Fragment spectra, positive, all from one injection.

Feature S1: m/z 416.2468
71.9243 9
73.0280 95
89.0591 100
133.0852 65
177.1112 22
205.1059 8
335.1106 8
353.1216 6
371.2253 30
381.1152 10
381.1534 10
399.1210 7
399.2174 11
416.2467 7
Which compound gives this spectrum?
Ion C17H38NO10+, likely [M+NH4]+ of C17H34O10; structure open. tR 242 s.
Peaks:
73.0280 C3H5O2+
89.0591 C4H9O2+
133.0852 C6H13O3+
177.1112 C8H17O4+
205.1059 C9H17O5+
371.2253 C16H35O9+
416.2467 precursor
Possible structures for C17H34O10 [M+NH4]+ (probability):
O=C(O)CCOCCOCCOCCOCCOCCOCCOCCO, p=7%
O=COCCOCCOCCOCCOCCOCCOCCOCCO (in silico), p=6%
none of these, p=87%

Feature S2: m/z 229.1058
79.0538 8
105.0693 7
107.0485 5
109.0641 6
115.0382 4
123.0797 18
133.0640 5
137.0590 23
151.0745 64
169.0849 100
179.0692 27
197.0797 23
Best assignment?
Ion C11H17O5+, likely [M+H]+ of C11H16O5; structure open. tR 242 s.
Peaks:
79.0538 C6H7+
105.0693 C8H9+
107.0485 C7H7O+
109.0641 C7H9O+
115.0382 C5H7O3+
123.0797 C8H11O+
133.0640 C9H9O+
137.0590 C8H9O2+
151.0745 C9H11O2+
169.0849 C9H13O3+
179.0692 C10H11O3+
197.0797 C10H13O4+

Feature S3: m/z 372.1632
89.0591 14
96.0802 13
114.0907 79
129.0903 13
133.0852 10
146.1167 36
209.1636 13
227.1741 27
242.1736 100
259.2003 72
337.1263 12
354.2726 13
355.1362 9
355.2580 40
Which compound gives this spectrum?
Composition C17H26NO8+; not identified further. tR 243 s.
Peaks:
89.0591 C4H9O2+
129.0903 C7H13O2+
133.0852 C6H13O3+
242.1736 C13H24NO3+
337.1263 C17H21O7+
355.1362 C17H23O8+

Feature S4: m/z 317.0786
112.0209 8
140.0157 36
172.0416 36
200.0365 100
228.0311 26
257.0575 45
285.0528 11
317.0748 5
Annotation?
Ion C12H17N2O6S+, likely [M+H]+ of C12H16N2O6S; structure open. Class: Carboxylic acids and derivatives. tR 244 s.
Peaks:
112.0209 C5H6NS+
140.0157 C6H6NOS+
172.0416 C7H10NO2S+
200.0365 C8H10NO3S+
228.0311 C9H10NO4S+
257.0575 C10H13N2O4S+
285.0528 C11H13N2O5S+
317.0748 precursor
Possible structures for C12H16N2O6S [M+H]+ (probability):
COC(=O)CNC(=O)C1CSC2(C(=O)OC)CCC(=O)N12 (in silico), p=11%
none of these, p=89%

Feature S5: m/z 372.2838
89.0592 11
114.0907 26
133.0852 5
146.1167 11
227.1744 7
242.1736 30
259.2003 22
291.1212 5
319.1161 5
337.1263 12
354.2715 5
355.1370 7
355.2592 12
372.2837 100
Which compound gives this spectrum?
Ion C19H38N3O4+, likely [M+H]+ of C19H37N3O4; structure open. Class: Fatty Acyls. tR 244 s.
Peaks:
114.0907 C6H12NO+
146.1167 C7H16NO2+
227.1744 C12H23N2O2+
242.1736 C13H24NO3+
259.2003 C13H27N2O3+
372.2837 precursor
Possible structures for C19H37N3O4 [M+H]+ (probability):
COC(=O)CCCCCNC(=O)CCCCCNC(=O)CCCCCN (in silico), p=17%
none of these, p=83%

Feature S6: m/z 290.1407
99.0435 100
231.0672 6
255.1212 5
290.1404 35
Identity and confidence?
Composition C13H24NO4S+; not identified further. tR 244 s.
Peaks:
99.0435 C5H7O2+
231.0672 C10H15O4S+
290.1404 precursor

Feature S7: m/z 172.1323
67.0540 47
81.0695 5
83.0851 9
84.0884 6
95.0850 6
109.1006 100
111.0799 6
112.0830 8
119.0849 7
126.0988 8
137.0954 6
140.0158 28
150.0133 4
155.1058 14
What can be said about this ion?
Ion C9H18NO2+, likely [M+NH4]+ of C9H14O2; structure open. tR 245 s.
Peaks:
67.0540 C5H7+
81.0695 C6H9+
83.0851 C6H11+
95.0850 C7H11+
109.1006 C8H13+
111.0799 C7H11O+
119.0849 C9H11+
137.0954 C9H13O+
155.1058 C9H15O2+

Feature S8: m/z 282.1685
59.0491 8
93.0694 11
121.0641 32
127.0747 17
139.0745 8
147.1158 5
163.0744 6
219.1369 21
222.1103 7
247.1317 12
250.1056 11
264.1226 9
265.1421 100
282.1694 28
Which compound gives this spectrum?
Composition C15H24NO4+; not identified further. tR 245 s.
Peaks:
59.0491 C3H7O+
93.0694 C7H9+
121.0641 C8H9O+
127.0747 C7H11O2+
139.0745 C8H11O2+
147.1158 C11H15+
163.0744 C10H11O2+
219.1369 C14H19O2+
222.1103 C12H16NO3+
247.1317 C15H19O3+
265.1421 C15H21O4+
282.1694 precursor

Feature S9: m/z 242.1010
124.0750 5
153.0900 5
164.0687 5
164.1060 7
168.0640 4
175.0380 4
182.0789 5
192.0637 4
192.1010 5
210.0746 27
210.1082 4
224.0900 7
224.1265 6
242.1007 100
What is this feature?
Composition C11H16NO5+; not identified further. tR 246 s.
Peaks:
124.0750 C7H10NO+
153.0900 C9H13O2+
164.0687 C9H10NO2+
164.1060 C10H14NO+
168.0640 C8H10NO3+
175.0380 C10H7O3+
192.0637 C10H10NO3+
210.0746 C10H12NO4+
224.0900 C11H14NO4+
242.1007 precursor

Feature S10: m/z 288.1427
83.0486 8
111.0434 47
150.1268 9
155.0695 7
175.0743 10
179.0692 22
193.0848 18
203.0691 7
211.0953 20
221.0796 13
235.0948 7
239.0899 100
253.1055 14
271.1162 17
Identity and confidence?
Ion C13H22NO6+, likely [M+NH4]+ of C13H18O6; structure open. tR 247 s.
Peaks:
83.0486 C5H7O+
111.0434 C6H7O2+
150.1268 C10H16N+
155.0695 C8H11O3+
175.0743 C11H11O2+
179.0692 C10H11O3+
193.0848 C11H13O3+
203.0691 C12H11O3+
211.0953 C11H15O4+
221.0796 C12H13O4+
235.0948 C13H15O4+
239.0899 C12H15O5+
253.1055 C13H17O5+
271.1162 C13H19O6+

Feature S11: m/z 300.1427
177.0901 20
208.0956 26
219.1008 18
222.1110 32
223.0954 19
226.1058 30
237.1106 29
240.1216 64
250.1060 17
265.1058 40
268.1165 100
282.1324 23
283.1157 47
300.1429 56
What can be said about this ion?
Composition C14H22NO6+; not identified further. tR 247 s.
Peaks:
177.0901 C11H13O2+
208.0956 C11H14NO3+
219.1008 C13H15O3+
222.1110 C12H16NO3+
223.0954 C12H15O4+
226.1058 C11H16NO4+
237.1106 C13H17O4+
240.1216 C12H18NO4+
250.1060 C13H16NO4+
265.1058 C14H17O5+
268.1165 C13H18NO5+
282.1324 C14H20NO5+
283.1157 C14H19O6+
300.1429 precursor

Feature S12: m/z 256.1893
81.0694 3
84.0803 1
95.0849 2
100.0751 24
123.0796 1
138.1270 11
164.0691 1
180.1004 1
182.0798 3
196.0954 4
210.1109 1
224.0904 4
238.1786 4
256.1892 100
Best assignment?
Composition C14H26NO3+; not identified further. tR 247 s.
Peaks:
81.0694 C6H9+
84.0803 C5H10N+
95.0849 C7H11+
100.0751 C5H10NO+
123.0796 C8H11O+
138.1270 C9H16N+
238.1786 C14H24NO2+
256.1892 precursor

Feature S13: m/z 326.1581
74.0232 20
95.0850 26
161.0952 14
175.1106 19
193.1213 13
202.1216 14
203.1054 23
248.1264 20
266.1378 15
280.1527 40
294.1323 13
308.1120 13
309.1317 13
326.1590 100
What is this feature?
Ion C16H24NO6+, likely [M+H]+ of C16H23NO6; structure open. Class: Carboxylic acids and derivatives. tR 248 s.
Peaks:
74.0232 C2H4NO2+
95.0850 C7H11+
161.0952 C11H13O+
175.1106 C12H15O+
193.1213 C12H17O2+
202.1216 C13H16NO+
203.1054 C13H15O2+
248.1264 C14H18NO3+
266.1378 C14H20NO4+
280.1527 C15H22NO4+
294.1323 C15H20NO5+
309.1317 C16H21O6+
326.1590 precursor

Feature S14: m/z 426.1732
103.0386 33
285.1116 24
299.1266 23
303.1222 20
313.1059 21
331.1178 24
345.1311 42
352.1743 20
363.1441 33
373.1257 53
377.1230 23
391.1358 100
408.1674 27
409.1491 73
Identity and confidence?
Composition C20H28NO9+; not identified further. tR 248 s.
Peaks:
103.0386 C4H7O3+
299.1266 C18H19O4+
313.1059 C18H17O5+
345.1311 C19H21O6+
352.1743 C18H26NO6+
373.1257 C20H21O7+
391.1358 C20H23O8+

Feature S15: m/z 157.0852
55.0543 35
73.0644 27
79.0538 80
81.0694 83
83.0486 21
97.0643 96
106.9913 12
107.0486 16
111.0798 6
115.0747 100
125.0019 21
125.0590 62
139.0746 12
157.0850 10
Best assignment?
Composition C8H13O3+; not identified further. tR 249 s.
Peaks:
55.0543 C4H7+
73.0644 C4H9O+
79.0538 C6H7+
81.0694 C6H9+
83.0486 C5H7O+
97.0643 C6H9O+
107.0486 C7H7O+
111.0798 C7H11O+
115.0747 C6H11O2+
125.0590 C7H9O2+
139.0746 C8H11O2+
157.0850 precursor

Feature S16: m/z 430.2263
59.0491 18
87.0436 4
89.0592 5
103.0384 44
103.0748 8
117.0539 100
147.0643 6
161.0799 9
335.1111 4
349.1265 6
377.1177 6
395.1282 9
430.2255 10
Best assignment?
Ion C17H36NO11+, likely [M+NH4]+ of C17H32O11; structure open. Class: Carboxylic acids and derivatives. tR 251 s.
Peaks:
59.0491 C3H7O+
87.0436 C4H7O2+
89.0592 C4H9O2+
103.0384 C4H7O3+
103.0748 C5H11O2+
117.0539 C5H9O3+
147.0643 C6H11O4+
161.0799 C7H13O4+
430.2255 precursor
Possible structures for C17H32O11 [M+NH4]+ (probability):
COC(=O)COCCOCCOCCOCCOCCOCCOCC(=O)O, p=44%
none of these, p=56%

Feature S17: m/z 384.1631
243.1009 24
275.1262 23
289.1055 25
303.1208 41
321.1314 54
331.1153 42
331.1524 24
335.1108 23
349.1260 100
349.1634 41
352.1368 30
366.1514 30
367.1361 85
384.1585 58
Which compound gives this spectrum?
No annotation. tR 251 s.

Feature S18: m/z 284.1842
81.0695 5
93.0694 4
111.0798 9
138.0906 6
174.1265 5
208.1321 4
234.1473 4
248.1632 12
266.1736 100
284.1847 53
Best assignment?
Composition C15H26NO4+; not identified further. tR 252 s.
Peaks:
81.0695 C6H9+
93.0694 C7H9+
111.0798 C7H11O+
138.0906 C8H12NO+
174.1265 C12H16N+
208.1321 C12H18NO2+
234.1473 C14H20NO2+
248.1632 C15H22NO2+
266.1736 C15H24NO3+
284.1847 precursor

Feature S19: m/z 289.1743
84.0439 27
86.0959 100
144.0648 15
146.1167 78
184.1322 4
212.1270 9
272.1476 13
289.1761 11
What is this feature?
Ion C13H25N2O5+, likely [M+H]+ of C13H24N2O5; structure open. Class: Carboxylic acids and derivatives. tR 253 s.
Peaks:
84.0439 C4H6NO+
86.0959 C5H12N+
144.0648 C6H10NO3+
146.1167 C7H16NO2+
184.1322 C10H18NO2+
212.1270 C11H18NO3+
272.1476 C13H22NO5+
289.1761 precursor
Possible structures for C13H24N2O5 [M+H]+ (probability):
COC(=O)C(N)CCC(=O)NC(CC(C)C)C(=O)OC (in silico), p=13%
none of these, p=87%

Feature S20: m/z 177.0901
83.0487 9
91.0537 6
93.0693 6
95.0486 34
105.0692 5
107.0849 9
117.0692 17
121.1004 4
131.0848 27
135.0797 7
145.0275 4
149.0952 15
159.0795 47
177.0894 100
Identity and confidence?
Composition C11H13O2+; not identified further. tR 253 s.
Peaks:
83.0487 C5H7O+
91.0537 C7H7+
93.0693 C7H9+
95.0486 C6H7O+
105.0692 C8H9+
107.0849 C8H11+
117.0692 C9H9+
121.1004 C9H13+
131.0848 C10H11+
135.0797 C9H11O+
149.0952 C10H13O+
159.0795 C11H11O+
177.0894 precursor

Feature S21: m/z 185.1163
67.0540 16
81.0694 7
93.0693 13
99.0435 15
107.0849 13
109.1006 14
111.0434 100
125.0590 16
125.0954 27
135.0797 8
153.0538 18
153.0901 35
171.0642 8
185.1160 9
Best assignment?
Composition C10H17O3+; not identified further. tR 253 s.
Peaks:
67.0540 C5H7+
81.0694 C6H9+
93.0693 C7H9+
99.0435 C5H7O2+
107.0849 C8H11+
109.1006 C8H13+
111.0434 C6H7O2+
125.0590 C7H9O2+
125.0954 C8H13O+
135.0797 C9H11O+
153.0901 C9H13O2+
185.1160 precursor

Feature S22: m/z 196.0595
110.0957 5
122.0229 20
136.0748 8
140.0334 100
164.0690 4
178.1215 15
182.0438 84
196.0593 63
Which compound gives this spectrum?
Ion C9H10NO4+, likely [M+H]+ of C9H9NO4; structure open. Class: Pyridines and derivatives. tR 253 s.
Peaks:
122.0229 C6H4NO2+
140.0334 C6H6NO3+
182.0438 C8H8NO4+
196.0593 precursor
Possible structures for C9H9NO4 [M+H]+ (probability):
COC(=O)c1cccc(C(=O)OC)n1, p=37%
none of these, p=63%

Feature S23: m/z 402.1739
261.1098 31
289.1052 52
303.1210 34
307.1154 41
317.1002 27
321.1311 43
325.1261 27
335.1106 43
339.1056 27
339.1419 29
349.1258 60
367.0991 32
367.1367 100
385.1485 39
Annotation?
Ion C18H28NO9+, likely [M+NH4]+ of C18H24O9; structure open. tR 253 s.
Peaks:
261.1098 C15H17O4+
289.1052 C16H17O5+
303.1210 C17H19O5+
307.1154 C16H19O6+
317.1002 C17H17O6+
321.1311 C17H21O6+
325.1261 C16H21O7+
335.1106 C17H19O7+
339.1056 C16H19O8+
339.1419 C17H23O7+
349.1258 C18H21O7+
367.1367 C18H23O8+

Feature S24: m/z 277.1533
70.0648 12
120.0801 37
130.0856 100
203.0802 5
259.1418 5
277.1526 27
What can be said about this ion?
Ion C15H21N2O3+, likely [M+H]+ of C15H20N2O3; structure open. Class: Carboxylic acids and derivatives. tR 254 s.
Peaks:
70.0648 C4H8N+
120.0801 C8H10N+
130.0856 C6H12NO2+
203.0802 C11H11N2O2+
259.1418 C15H19N2O2+
277.1526 precursor
Possible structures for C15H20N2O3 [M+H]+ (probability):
COC(=O)C1CCCN1C(=O)C(N)Cc1ccccc1 (in silico), p=14%
none of these, p=86%

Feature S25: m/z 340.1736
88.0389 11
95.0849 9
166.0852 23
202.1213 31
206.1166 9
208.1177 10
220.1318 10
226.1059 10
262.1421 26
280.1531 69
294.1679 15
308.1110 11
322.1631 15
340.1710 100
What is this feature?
Unassigned. tR 254 s.

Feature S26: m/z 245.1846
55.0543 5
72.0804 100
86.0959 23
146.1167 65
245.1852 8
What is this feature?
Ion C12H25N2O3+, likely [M+H]+ of C12H24N2O3; structure open. Class: Carboxylic acids and derivatives. tR 255 s.
Peaks:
55.0543 C4H7+
72.0804 C4H10N+
86.0959 C5H12N+
146.1167 C7H16NO2+
245.1852 precursor

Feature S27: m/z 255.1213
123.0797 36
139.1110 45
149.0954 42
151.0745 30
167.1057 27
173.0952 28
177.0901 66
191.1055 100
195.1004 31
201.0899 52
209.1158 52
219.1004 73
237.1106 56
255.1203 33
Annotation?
Ion C13H19O5+, likely [M+H]+ of C13H18O5; structure open. tR 256 s.
Peaks:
123.0797 C8H11O+
139.1110 C9H15O+
149.0954 C10H13O+
151.0745 C9H11O2+
167.1057 C10H15O2+
173.0952 C12H13O+
177.0901 C11H13O2+
191.1055 C12H15O2+
195.1004 C11H15O3+
201.0899 C13H13O2+
209.1158 C12H17O3+
219.1004 C13H15O3+
237.1106 C13H17O4+
255.1203 precursor

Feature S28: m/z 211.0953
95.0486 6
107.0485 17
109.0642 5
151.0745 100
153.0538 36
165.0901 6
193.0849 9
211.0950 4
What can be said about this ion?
Composition C11H15O4+; not identified further. tR 256 s.
Peaks:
95.0486 C6H7O+
107.0485 C7H7O+
109.0642 C7H9O+
151.0745 C9H11O2+
153.0538 C8H9O3+
165.0901 C10H13O2+
193.0849 C11H13O3+
211.0950 precursor

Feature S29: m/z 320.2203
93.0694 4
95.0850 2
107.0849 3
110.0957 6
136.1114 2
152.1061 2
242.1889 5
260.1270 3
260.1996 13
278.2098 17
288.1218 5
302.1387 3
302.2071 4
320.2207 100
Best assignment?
Composition C19H30NO3+; not identified further. tR 257 s.
Peaks:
93.0694 C7H9+
95.0850 C7H11+
107.0849 C8H11+
110.0957 C7H12N+
136.1114 C9H14N+
152.1061 C9H14NO+
242.1889 C17H24N+
260.1996 C17H26NO+
278.2098 C17H28NO2+
320.2207 precursor

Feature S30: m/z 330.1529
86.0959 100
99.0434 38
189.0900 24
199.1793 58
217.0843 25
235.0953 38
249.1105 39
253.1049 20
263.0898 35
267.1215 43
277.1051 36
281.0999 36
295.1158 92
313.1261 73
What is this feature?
Composition C15H24NO7+; not identified further. tR 258 s.
Peaks:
99.0434 C5H7O2+
189.0900 C12H13O2+
217.0843 C13H13O3+
235.0953 C13H15O4+
249.1105 C14H17O4+
253.1049 C13H17O5+
263.0898 C14H15O5+
267.1215 C14H19O5+
277.1051 C15H17O5+
281.0999 C14H17O6+
295.1158 C15H19O6+
313.1261 C15H21O7+

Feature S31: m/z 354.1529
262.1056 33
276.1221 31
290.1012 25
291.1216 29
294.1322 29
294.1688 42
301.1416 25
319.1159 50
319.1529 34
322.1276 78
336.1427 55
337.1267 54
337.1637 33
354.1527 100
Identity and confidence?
Composition C17H24NO7+; not identified further. tR 258 s.
Peaks:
262.1056 C14H16NO4+
276.1221 C15H18NO4+
290.1012 C15H16NO5+
291.1216 C16H19O5+
294.1322 C15H20NO5+
319.1159 C17H19O6+
322.1276 C16H20NO6+
336.1427 C17H22NO6+
337.1267 C17H21O7+
354.1527 precursor

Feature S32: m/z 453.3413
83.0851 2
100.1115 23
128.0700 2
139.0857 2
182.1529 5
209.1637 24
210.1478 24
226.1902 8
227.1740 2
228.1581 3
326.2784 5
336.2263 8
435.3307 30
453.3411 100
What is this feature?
Composition C24H45N4O4+; not identified further. Class: Lactams. tR 258 s.
Peaks:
83.0851 C6H11+
100.1115 C6H14N+
128.0700 C6H10NO2+
139.0857 C7H11N2O+
182.1529 C11H20NO+
209.1637 C12H21N2O+
210.1478 C12H20NO2+
226.1902 C12H24N3O+
227.1740 C12H23N2O2+
228.1581 C12H22NO3+
326.2784 C18H36N3O2+
336.2263 C18H30N3O3+
435.3307 C24H43N4O3+
453.3411 precursor

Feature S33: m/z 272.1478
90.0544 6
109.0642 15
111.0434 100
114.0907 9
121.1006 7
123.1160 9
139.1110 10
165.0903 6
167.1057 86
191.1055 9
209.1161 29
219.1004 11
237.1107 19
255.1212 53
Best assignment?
Composition C13H22NO5+; not identified further. tR 260 s.
Peaks:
90.0544 C3H8NO2+
109.0642 C7H9O+
111.0434 C6H7O2+
114.0907 C6H12NO+
121.1006 C9H13+
123.1160 C9H15+
139.1110 C9H15O+
165.0903 C10H13O2+
167.1057 C10H15O2+
191.1055 C12H15O2+
209.1161 C12H17O3+
219.1004 C13H15O3+
237.1107 C13H17O4+
255.1212 C13H19O5+

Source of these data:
Listed for the study as a whole: environmental samples, Synechococcus
Instrument: Q Exactive Plus
Preparation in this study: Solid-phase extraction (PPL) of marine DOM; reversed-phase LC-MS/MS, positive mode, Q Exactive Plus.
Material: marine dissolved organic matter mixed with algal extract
Method: positive mode MS2, Q Exactive Plus
Data set: DOM Inter-Laboratory-LCMS-2021-Lab030
